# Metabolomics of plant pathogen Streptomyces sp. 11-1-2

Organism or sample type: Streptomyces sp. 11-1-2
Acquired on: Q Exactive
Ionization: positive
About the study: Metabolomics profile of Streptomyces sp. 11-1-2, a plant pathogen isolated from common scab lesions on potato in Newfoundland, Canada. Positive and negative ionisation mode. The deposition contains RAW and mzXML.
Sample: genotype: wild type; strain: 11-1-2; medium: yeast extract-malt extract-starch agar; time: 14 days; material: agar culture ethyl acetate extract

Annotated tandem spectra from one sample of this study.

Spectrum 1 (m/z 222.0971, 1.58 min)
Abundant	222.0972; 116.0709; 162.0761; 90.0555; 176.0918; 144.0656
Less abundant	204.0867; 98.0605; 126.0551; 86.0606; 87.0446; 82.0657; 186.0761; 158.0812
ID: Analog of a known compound (O=C(O)CC(NCC(O)C(O)CO)C(=O)O); mass difference -15.9949, -O. 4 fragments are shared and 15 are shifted. Formula C8H15NO6, [M+H]+. The formula is firmer than the structure.
Assigned peaks: 222.0972 precursor; 204.0867 C8H14NO5+ (H2O lost); 186.0761 C8H12NO4+ (2 H2O lost); 176.0918 C7H14NO4+ (CH2O2 lost); 162.0761 C6H12NO4+ (C2H4O2 lost); 158.0812 C7H12NO3+ (CH2O2 + H2O lost); 144.0656 C6H10NO3+ (C2H6O3 lost); 126.0551 C6H8NO2+ (C2H8O4 lost); 116.0709 C5H10NO2+; 98.0605 C5H8NO+; 87.0446 C4H7O2+; 86.0606 C4H8NO+

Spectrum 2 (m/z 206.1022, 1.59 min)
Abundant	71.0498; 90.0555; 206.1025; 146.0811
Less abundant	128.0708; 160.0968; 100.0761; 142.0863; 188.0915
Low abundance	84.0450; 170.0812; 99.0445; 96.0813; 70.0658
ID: Likely formula C8H15NO5 ([M+H]+, ion C8H16NO5+). Confidence 0.92.
Possible structures for C8H15NO5 [M+H]+ (probability): 3-[(2,3-dihydroxy-3-methylbutanoyl)amino]propanoic acid, CC(C)(O)C(O)C(=O)NCCC(=O)O, p=36%; other, p=64%
Assigned peaks: 206.1025 precursor; 188.0915 C8H14NO4+ (H2O lost); 170.0812 C8H12NO3+ (2 H2O lost); 160.0968 C7H14NO3+ (CH2O2 lost); 146.0811 C6H12NO3+ (C2H4O2 lost); 142.0863 C7H12NO2+ (CH2O2 + H2O lost); 128.0708 C6H10NO2+ (C2H6O3 lost); 100.0761 C5H10NO+; 99.0445 C5H7O2+; 96.0813 C6H10N+; 90.0555 C3H8NO2+; 84.0450 C4H6NO+; 71.0498 C4H7O+; 70.0658 C4H8N+

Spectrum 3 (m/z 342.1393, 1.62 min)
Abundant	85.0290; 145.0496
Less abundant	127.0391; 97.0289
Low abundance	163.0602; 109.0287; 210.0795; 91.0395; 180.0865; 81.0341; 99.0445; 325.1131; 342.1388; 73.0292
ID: Likely formula C12H20O10 ([M+NH4]+, ion C12H24NO10+). Confidence 0.99.
Possible structures for C12H20O10 [M+NH4]+ (probability): bis-fructose 2',1:2,1'-dianhydride, OCC1OC2(COC3(CO2)OC(CO)C(O)C3O)C(O)C1O, p=11%; OCC1OC(O)C(O)C(O)C1OC1OC2COC(C2O)C1O, p=10%; OCC1OC2OCC3(OCC(O)C(O)C3O)OC2C(O)C1O, p=10%; OCC1OC2OC3C(OC(CO)C(O)C3O)OC2C(O)C1O, p=10%; OCC1OC2OCC3(OC(CO)C(O)C3O)OC2C(O)C1O, p=9%; other, p=50%
Assigned peaks: 342.1388 precursor; 180.0865 C6H14NO5+; 163.0602 C6H11O5+; 145.0496 C6H9O4+; 127.0391 C6H7O3+; 109.0287 C6H5O2+; 99.0445 C5H7O2+; 97.0289 C5H5O2+; 91.0395 C3H7O3+; 85.0290 C4H5O2+; 81.0341 C5H5O+

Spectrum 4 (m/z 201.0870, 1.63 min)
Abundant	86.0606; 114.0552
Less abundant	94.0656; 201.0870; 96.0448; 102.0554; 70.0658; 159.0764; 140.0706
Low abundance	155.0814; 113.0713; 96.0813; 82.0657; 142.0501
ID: Ion formula C8H13N2O4+; adduct and structure open. Confidence 0.99.
Possible structures for C8H12N2O4 [M+H]+ (probability): NC(CC1CN2C(=O)CC2O1)C(=O)O, p=16%; other, p=84%
Assigned peaks: 201.0870 precursor; 159.0764 C6H11N2O3+ (C2H2O lost); 155.0814 C7H11N2O2+ (CH2O2 lost); 142.0501 C6H8NO3+ (C2H5NO lost); 140.0706 C7H10NO2+ (CH3NO2 lost); 114.0552 C5H8NO2+ (C3H5NO2 lost); 113.0713 C5H9N2O+ (C3H4O3 lost); 102.0554 C4H8NO2+ (C4H5NO2 lost); 96.0813 C6H10N+; 96.0448 C5H6NO+; 94.0656 C6H8N+; 86.0606 C4H8NO+; 82.0657 C5H8N+; 70.0658 C4H8N+

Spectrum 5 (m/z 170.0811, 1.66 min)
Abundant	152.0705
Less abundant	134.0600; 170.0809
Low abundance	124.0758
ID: Best structure, with high confidence: pyridoxine, Cc1ncc(CO)c(CO)c1O (C8H11NO3, [M+H]+). Class: Pyridines and derivatives. Confidence 0.91.
Possible structures for C8H11NO3 [M+H]+ (probability): pyridoxine, Cc1ncc(CO)c(CO)c1O, p=91%; other, p=9%
Assigned peaks: 170.0809 precursor; 152.0705 C8H10NO2+ (H2O lost); 134.0600 C8H8NO+ (2 H2O lost)

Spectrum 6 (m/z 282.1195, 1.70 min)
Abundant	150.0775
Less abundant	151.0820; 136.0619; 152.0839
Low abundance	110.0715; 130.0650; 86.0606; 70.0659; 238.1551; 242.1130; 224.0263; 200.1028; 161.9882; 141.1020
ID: Ion formula C11H16N5O4+; adduct and structure open. Class: Purine nucleosides. Confidence 0.98.
Assigned peaks: 150.0775 C6H8N5+; 136.0619 C5H6N5+; 130.0650 C9H8N+; 110.0715 C5H8N3+; 86.0606 C4H8NO+; 70.0659 C4H8N+

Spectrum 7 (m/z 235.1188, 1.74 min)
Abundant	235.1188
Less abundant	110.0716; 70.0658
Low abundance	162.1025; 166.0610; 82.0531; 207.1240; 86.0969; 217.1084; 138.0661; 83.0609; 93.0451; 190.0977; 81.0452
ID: Ion formula C11H15N4O2+; adduct and structure open. Class: Carboxylic acids and derivatives. Confidence 1.00.
Assigned peaks: 235.1188 precursor; 217.1084 C11H13N4O+ (H2O lost); 207.1240 C10H15N4O+ (CO lost); 166.0610 C7H8N3O2+ (C4H7N lost); 162.1025 C9H12N3+ (C2H3NO2 lost); 138.0661 C6H8N3O+ (C5H7NO lost); 110.0716 C5H8N3+; 86.0969 C5H12N+; 83.0609 C4H7N2+; 70.0658 C4H8N+

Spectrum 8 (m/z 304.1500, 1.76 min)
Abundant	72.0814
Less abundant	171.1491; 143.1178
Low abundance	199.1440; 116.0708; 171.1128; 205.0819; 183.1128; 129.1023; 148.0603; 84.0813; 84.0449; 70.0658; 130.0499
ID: Likely formula C12H21N3O6 ([M+H]+, ion C12H22N3O6+). Confidence 1.00.
Assigned peaks: 205.0819 C7H13N2O5+ (C5H9NO lost); 199.1440 C10H19N2O2+; 183.1128 C9H15N2O2+; 171.1491 C9H19N2O+; 171.1128 C8H15N2O2+; 148.0603 C5H10NO4+; 143.1178 C7H15N2O+; 129.1023 C6H13N2O+; 116.0708 C5H10NO2+; 72.0814 C4H10N+

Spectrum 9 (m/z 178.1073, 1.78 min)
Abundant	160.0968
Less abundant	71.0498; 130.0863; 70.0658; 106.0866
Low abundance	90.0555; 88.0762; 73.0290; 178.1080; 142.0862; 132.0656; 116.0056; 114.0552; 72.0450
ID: Likely formula C7H15NO4 ([M+H]+, ion C7H16NO4+). Confidence 0.94.
Assigned peaks: 178.1080 precursor; 160.0968 C7H14NO3+ (H2O lost); 142.0862 C7H12NO2+ (2 H2O lost); 132.0656 C5H10NO3+ (C2H6O lost); 130.0863 C6H12NO2+ (CH4O2 lost); 106.0866 C4H12NO2+ (C3H4O2 lost); 90.0555 C3H8NO2+ (C4H8O2 lost); 88.0762 C4H10NO+ (C3H6O3 lost); 73.0290 C3H5O2+; 71.0498 C4H7O+; 70.0658 C4H8N+

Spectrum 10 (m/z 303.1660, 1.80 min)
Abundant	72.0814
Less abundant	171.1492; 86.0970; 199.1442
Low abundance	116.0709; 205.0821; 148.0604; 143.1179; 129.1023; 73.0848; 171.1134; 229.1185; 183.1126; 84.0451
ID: Likely formula C12H22N4O5 ([M+H]+, ion C12H23N4O5+). Confidence 0.94.
Assigned peaks: 205.0821 C7H13N2O5+ (C5H10N2 lost); 199.1442 C10H19N2O2+; 171.1492 C9H19N2O+; 148.0604 C5H10NO4+; 143.1179 C7H15N2O+; 129.1023 C6H13N2O+; 116.0709 C5H10NO2+; 86.0970 C5H12N+; 72.0814 C4H10N+

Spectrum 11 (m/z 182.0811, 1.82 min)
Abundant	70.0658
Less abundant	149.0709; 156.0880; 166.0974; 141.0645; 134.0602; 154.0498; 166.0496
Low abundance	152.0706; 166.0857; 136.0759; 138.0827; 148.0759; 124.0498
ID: Ion formula C9H12NO3+; adduct and structure open. Confidence 1.00.
Assigned peaks: 166.0496 C8H8NO3+ (CH4 lost); 154.0498 C7H8NO3+ (C2H4 lost); 152.0706 C8H10NO2+ (CH2O lost); 136.0759 C8H10NO+ (CH2O2 lost); 134.0602 C8H8NO+ (CH4O2 lost); 70.0658 C4H8N+

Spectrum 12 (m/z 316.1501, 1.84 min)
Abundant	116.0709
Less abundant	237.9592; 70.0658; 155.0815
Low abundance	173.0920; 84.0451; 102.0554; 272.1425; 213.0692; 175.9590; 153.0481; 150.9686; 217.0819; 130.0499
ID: Likely formula C13H21N3O6 ([M+H]+, ion C13H22N3O6+). Confidence 0.93.
Possible structures for C13H21N3O6 [M+H]+ (probability): Glu-Ala-Pro, CC(NC(=O)C(N)CCC(=O)O)C(=O)N1CCCC1C(=O)O, p=48%; other, p=52%
Assigned peaks: 217.0819 C8H13N2O5+ (C5H9NO lost); 173.0920 C7H13N2O3+; 155.0815 C7H11N2O2+; 130.0499 C5H8NO3+; 116.0709 C5H10NO2+; 102.0554 C4H8NO2+; 84.0451 C4H6NO+; 70.0658 C4H8N+

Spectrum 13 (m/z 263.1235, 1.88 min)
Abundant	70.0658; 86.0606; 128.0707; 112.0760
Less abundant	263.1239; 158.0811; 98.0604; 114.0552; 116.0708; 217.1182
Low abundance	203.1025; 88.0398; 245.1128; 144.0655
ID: Likely formula C10H18N2O6 ([M+H]+, ion C10H19N2O6+). Confidence 0.99.
Assigned peaks: 263.1239 precursor; 245.1128 C10H17N2O5+ (H2O lost); 217.1182 C9H17N2O4+ (CH2O2 lost); 203.1025 C8H15N2O4+ (C2H4O2 lost); 158.0811 C7H12NO3+; 144.0655 C6H10NO3+; 128.0707 C6H10NO2+; 116.0708 C5H10NO2+; 114.0552 C5H8NO2+; 112.0760 C6H10NO+; 98.0604 C5H8NO+; 88.0398 C3H6NO2+; 86.0606 C4H8NO+; 70.0658 C4H8N+

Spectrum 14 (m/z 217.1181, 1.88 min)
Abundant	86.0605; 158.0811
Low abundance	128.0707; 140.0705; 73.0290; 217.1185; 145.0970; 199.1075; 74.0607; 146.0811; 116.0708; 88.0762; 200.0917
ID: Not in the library, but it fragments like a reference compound (CC(O)CNC(CC(N)=O)C(=O)O) offset by +26.0157 = +C2H2. 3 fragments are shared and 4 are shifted. Likely C9H16N2O4, observed as [M+H]+. The formula is firmer than the structure. May be an in-source fragment of 13.
Assigned peaks: 217.1185 precursor; 200.0917 C9H14NO4+ (NH3 lost); 199.1075 C9H15N2O3+ (H2O lost); 158.0811 C7H12NO3+ (C2H5NO lost); 146.0811 C6H12NO3+ (C3H5NO lost); 145.0970 C6H13N2O2+ (C3H4O2 lost); 140.0705 C7H10NO2+ (C2H7NO2 lost); 128.0707 C6H10NO2+ (C3H7NO2 lost); 86.0605 C4H8NO+

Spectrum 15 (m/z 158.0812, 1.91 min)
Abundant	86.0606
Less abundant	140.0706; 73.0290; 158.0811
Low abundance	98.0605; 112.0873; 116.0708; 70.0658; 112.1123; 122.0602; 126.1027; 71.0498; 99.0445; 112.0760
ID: Ion formula C7H12NO3+; adduct and structure open. May be an in-source fragment. Confidence 1.00. May be an in-source fragment of 13.
Assigned peaks: 158.0811 precursor; 140.0706 C7H10NO2+ (H2O lost); 122.0602 C7H8NO+ (2 H2O lost); 116.0708 C5H10NO2+ (C2H2O lost); 99.0445 C5H7O2+ (C2H5NO lost); 98.0605 C5H8NO+ (C2H4O2 lost); 86.0606 C4H8NO+ (C3H4O2 lost); 73.0290 C3H5O2+ (C4H7NO lost); 71.0498 C4H7O+ (C3H5NO2 lost); 70.0658 C4H8N+ (C3H4O3 lost)

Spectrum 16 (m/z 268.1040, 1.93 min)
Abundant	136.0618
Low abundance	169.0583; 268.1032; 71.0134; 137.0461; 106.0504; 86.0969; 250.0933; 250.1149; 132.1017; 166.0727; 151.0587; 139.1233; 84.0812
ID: Likely formula C10H13N5O4 ([M+H]+, ion C10H14N5O4+). Confidence 1.00.
Possible structures for C10H13N5O4 [M+H]+ (probability): Adenosine, Nc1ncnc2c1ncn2C1OC(CO)C(O)C1O, p=30%; other, p=70%
Assigned peaks: 268.1032 precursor; 250.0933 C10H12N5O3+ (H2O lost); 137.0461 C5H5N4O+; 136.0618 C5H6N5+; 106.0504 C3H8NO3+; 71.0134 C3H3O2+

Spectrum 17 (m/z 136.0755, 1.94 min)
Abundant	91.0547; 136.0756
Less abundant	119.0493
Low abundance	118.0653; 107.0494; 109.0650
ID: Ion formula C8H10NO+; adduct and structure open. Confidence 1.00.
Assigned peaks: 136.0756 precursor; 119.0493 C8H7O+ (NH3 lost); 118.0653 C8H8N+ (H2O lost); 91.0547 C7H7+ (CH3NO lost)

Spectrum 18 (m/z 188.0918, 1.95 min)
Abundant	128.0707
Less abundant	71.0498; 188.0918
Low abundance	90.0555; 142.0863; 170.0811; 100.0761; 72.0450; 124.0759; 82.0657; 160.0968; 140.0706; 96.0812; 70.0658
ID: Likely formula C8H13NO4 ([M+H]+, ion C8H14NO4+). Confidence 0.75.
Assigned peaks: 188.0918 precursor; 170.0811 C8H12NO3+ (H2O lost); 160.0968 C7H14NO3+ (CO lost); 142.0863 C7H12NO2+ (CH2O2 lost); 128.0707 C6H10NO2+ (C2H4O2 lost); 124.0759 C7H10NO+ (CH2O2 + H2O lost); 100.0761 C5H10NO+ (C3H4O3 lost); 90.0555 C3H8NO2+ (C5H6O2 lost); 82.0657 C5H8N+; 72.0450 C3H6NO+; 71.0498 C4H7O+

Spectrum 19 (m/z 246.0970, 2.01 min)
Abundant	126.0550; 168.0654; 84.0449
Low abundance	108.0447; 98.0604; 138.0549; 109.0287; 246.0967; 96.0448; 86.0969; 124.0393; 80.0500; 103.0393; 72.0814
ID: Ion formula C10H16NO6+; adduct and structure open. Class: Organooxygen compounds. Confidence 1.00.
Assigned peaks: 246.0967 precursor; 168.0654 C8H10NO3+ (C2H6O3 lost); 138.0549 C7H8NO2+; 126.0550 C6H8NO2+; 109.0287 C6H5O2+; 108.0447 C6H6NO+; 98.0604 C5H8NO+; 84.0449 C4H6NO+

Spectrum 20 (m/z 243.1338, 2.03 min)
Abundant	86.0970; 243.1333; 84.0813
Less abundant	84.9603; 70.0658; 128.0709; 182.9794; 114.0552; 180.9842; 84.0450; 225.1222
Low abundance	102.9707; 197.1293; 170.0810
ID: Ion formula C11H19N2O4+; adduct and structure open. Confidence 0.97.
Assigned peaks: 243.1333 precursor; 197.1293 C10H17N2O2+ (CH2O2 lost); 170.0810 C8H12NO3+ (C3H7NO lost); 128.0709 C6H10NO2+; 114.0552 C5H8NO2+; 86.0970 C5H12N+; 84.0813 C5H10N+; 84.0450 C4H6NO+; 70.0658 C4H8N+

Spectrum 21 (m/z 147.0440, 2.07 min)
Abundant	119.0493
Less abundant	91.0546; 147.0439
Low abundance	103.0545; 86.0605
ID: Ion formula C9H7O2+; adduct and structure open. Confidence 1.00.
Assigned peaks: 147.0439 precursor; 119.0493 C8H7O+ (CO lost); 103.0545 C8H7+ (CO2 lost); 91.0546 C7H7+ (C2O2 lost)

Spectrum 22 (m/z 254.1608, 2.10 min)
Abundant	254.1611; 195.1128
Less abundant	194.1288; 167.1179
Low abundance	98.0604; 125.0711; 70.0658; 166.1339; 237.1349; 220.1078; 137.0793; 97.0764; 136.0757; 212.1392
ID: Ion formula C11H20N5O2+; adduct and structure open. Class: Carboxylic acids and derivatives. Confidence 1.00.
Assigned peaks: 254.1611 precursor; 237.1349 C11H17N4O2+ (NH3 lost); 195.1128 C10H15N2O2+ (CH5N3 lost); 194.1288 C10H16N3O+ (CH4N2O lost); 167.1179 C9H15N2O+ (C2H5N3O lost); 166.1339 C9H16N3+ (C2H4N2O2 lost); 125.0711 C6H9N2O+; 98.0604 C5H8NO+; 97.0764 C5H9N2+; 70.0658 C4H8N+

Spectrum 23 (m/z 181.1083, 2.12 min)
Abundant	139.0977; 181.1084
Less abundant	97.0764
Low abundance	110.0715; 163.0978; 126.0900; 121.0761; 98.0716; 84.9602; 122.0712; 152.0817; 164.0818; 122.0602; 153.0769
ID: Ion formula C8H13N4O+; adduct and structure open. Confidence 1.00.
Assigned peaks: 181.1084 precursor; 163.0978 C8H11N4+ (H2O lost); 139.0977 C6H11N4+ (C2H2O lost); 121.0761 C7H9N2+ (CH4N2O lost); 110.0715 C5H8N3+ (C3H5NO lost); 98.0716 C4H8N3+ (C4H5NO lost); 97.0764 C5H9N2+ (C3H4N2O lost)

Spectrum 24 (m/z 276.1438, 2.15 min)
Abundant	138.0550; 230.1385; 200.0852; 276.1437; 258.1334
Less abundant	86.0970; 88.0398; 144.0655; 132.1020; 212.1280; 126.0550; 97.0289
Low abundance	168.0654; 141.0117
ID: Ion formula C12H22NO6+; adduct and structure open. Confidence 1.00.
Possible structures for C12H23NO7 [M+H-H2O]+ (probability): CC(C)CC(NC(C=O)C(O)C(O)C(O)CO)C(=O)O, p=24%; CC(C)CC(NCC(=O)C(O)C(O)C(O)CO)C(=O)O, p=6%; other, p=70%
Assigned peaks: 276.1437 precursor; 258.1334 C12H20NO5+ (H2O lost); 230.1385 C11H20NO4+ (CH2O2 lost); 212.1280 C11H18NO3+ (CH2O2 + H2O lost); 144.0655 C6H10NO3+; 138.0550 C7H8NO2+; 132.1020 C6H14NO2+; 126.0550 C6H8NO2+; 97.0289 C5H5O2+; 88.0398 C3H6NO2+; 86.0970 C5H12N+

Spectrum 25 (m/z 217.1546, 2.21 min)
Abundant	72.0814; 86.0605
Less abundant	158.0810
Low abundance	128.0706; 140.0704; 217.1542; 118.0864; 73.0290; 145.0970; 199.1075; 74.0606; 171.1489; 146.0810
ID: Likely formula C10H20N2O3 ([M+H]+, ion C10H21N2O3+). Class: Carboxylic acids and derivatives. Confidence 0.97.
Assigned peaks: 217.1542 precursor; 158.0810 C7H12NO3+ (C3H9N lost); 140.0704 C7H10NO2+ (C3H11NO lost); 128.0706 C6H10NO2+ (C4H11NO lost); 86.0605 C4H8NO+; 72.0814 C4H10N+

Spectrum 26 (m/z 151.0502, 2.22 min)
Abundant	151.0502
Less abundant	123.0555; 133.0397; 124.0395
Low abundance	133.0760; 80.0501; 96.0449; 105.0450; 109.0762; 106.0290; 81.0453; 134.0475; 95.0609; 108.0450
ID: Likely formula C7H6N2O2 ([M+H]+, ion C7H7N2O2+). Confidence 0.88.
Assigned peaks: 151.0502 precursor; 133.0397 C7H5N2O+ (H2O lost); 124.0395 C6H6NO2+ (HCN lost); 123.0555 C6H7N2O+ (CO lost); 96.0449 C5H6NO+ (C2HNO lost); 80.0501 C5H6N+ (C2HNO2 lost)

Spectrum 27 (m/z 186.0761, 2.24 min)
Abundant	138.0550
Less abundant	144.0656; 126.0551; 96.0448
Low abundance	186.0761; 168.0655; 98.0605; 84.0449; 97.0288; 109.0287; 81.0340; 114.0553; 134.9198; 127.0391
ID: Ion formula C8H12NO4+; adduct and structure open. Class: Organooxygen compounds. Confidence 1.00.
Assigned peaks: 186.0761 precursor; 168.0655 C8H10NO3+ (H2O lost); 144.0656 C6H10NO3+ (C2H2O lost); 138.0550 C7H8NO2+ (CH4O2 lost); 126.0551 C6H8NO2+ (C2H4O2 lost); 109.0287 C6H5O2+ (C2H7NO2 lost); 98.0605 C5H8NO+ (C3H4O3 lost); 97.0288 C5H5O2+ (C3H7NO2 lost); 96.0448 C5H6NO+ (C3H6O3 lost); 84.0449 C4H6NO+; 81.0340 C5H5O+

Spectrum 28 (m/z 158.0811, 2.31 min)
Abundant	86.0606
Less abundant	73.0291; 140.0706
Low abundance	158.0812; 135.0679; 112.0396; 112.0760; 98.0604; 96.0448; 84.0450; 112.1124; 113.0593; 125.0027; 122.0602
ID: Ion formula C7H12NO3+; adduct and structure open. May be an in-source fragment. Confidence 1.00.
Assigned peaks: 158.0812 precursor; 140.0706 C7H10NO2+ (H2O lost); 112.0396 C5H6NO2+ (C2H6O lost); 86.0606 C4H8NO+ (C3H4O2 lost); 73.0291 C3H5O2+ (C4H7NO lost)

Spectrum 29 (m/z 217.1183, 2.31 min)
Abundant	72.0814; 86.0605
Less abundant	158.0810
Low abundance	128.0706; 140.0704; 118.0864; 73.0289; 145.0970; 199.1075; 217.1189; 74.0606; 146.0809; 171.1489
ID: Likely formula C9H16N2O4 ([M+H]+, ion C9H17N2O4+). Class: Carboxylic acids and derivatives. Confidence 0.87.
Possible structures for C9H16N2O4 [M+H]+ (probability): CC(=O)NCCCC(=O)NC(C)C(=O)O (in silico), p=16%; other, p=84%
Assigned peaks: 217.1189 precursor; 158.0810 C7H12NO3+ (C2H5NO lost); 140.0704 C7H10NO2+ (C2H7NO2 lost); 128.0706 C6H10NO2+ (C3H7NO2 lost); 118.0864 C5H12NO2+ (C4H5NO2 lost); 86.0605 C4H8NO+; 72.0814 C4H10N+

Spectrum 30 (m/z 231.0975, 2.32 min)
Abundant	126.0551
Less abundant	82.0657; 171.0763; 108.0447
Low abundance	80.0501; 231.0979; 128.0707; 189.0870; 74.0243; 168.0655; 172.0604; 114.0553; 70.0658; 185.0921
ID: Likely formula C9H14N2O5 ([M+H]+, ion C9H15N2O5+). Class: Carboxylic acids and derivatives. Confidence 0.86.
Assigned peaks: 231.0979 precursor; 189.0870 C7H13N2O4+ (C2H2O lost); 172.0604 C7H10NO4+ (C2H5NO lost); 171.0763 C7H11N2O3+ (C2H4O2 lost); 168.0655 C8H10NO3+ (CH5NO2 lost); 128.0707 C6H10NO2+; 126.0551 C6H8NO2+; 114.0553 C5H8NO2+; 108.0447 C6H6NO+; 82.0657 C5H8N+; 80.0501 C5H6N+; 74.0243 C2H4NO2+; 70.0658 C4H8N+

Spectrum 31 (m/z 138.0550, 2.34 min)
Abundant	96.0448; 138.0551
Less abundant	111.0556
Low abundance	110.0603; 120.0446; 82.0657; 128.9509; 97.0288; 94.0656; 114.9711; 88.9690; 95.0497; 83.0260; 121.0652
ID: Ion formula C7H8NO2+; adduct and structure open. Confidence 0.99.
Possible structures for C7H9NO3 [M+H-H2O]+ (probability): 3-(2H-oxazin-4-yl)propanoic acid, O=C(O)CCC1=CNOC=C1, p=6%; 5-acetamidopenta-2,4-dienoic acid, CC(=O)NC=CC=CC(=O)O, p=5%; other, p=89%
Assigned peaks: 138.0551 precursor; 120.0446 C7H6NO+ (H2O lost); 110.0603 C6H8NO+ (CO lost); 97.0288 C5H5O2+ (C2H3N lost); 96.0448 C5H6NO+ (C2H2O lost); 94.0656 C6H8N+ (CO2 lost); 82.0657 C5H8N+ (C2O2 lost)

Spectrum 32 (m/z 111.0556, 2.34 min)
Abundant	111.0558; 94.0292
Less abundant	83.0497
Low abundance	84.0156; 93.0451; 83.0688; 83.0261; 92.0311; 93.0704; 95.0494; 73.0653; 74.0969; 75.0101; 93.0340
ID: Likely formula C5H6N2O ([M+H]+, ion C5H7N2O+). Confidence 0.94.
Assigned peaks: 111.0558 precursor; 94.0292 C5H4NO+ (NH3 lost)

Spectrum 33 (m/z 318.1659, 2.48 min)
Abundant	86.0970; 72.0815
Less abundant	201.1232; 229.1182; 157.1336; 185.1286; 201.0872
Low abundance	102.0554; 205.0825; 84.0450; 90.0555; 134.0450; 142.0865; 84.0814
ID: Likely formula C13H23N3O6 ([M+H]+, ion C13H24N3O6+). Confidence 0.98.
Assigned peaks: 229.1182 C10H17N2O4+ (C3H7NO2 lost); 205.0825 C7H13N2O5+; 201.1232 C9H17N2O3+; 201.0872 C8H13N2O4+; 185.1286 C9H17N2O2+; 157.1336 C8H17N2O+; 142.0865 C7H12NO2+; 134.0450 C4H8NO4+; 102.0554 C4H8NO2+; 90.0555 C3H8NO2+; 86.0970 C5H12N+; 84.0814 C5H10N+; 84.0450 C4H6NO+; 72.0815 C4H10N+
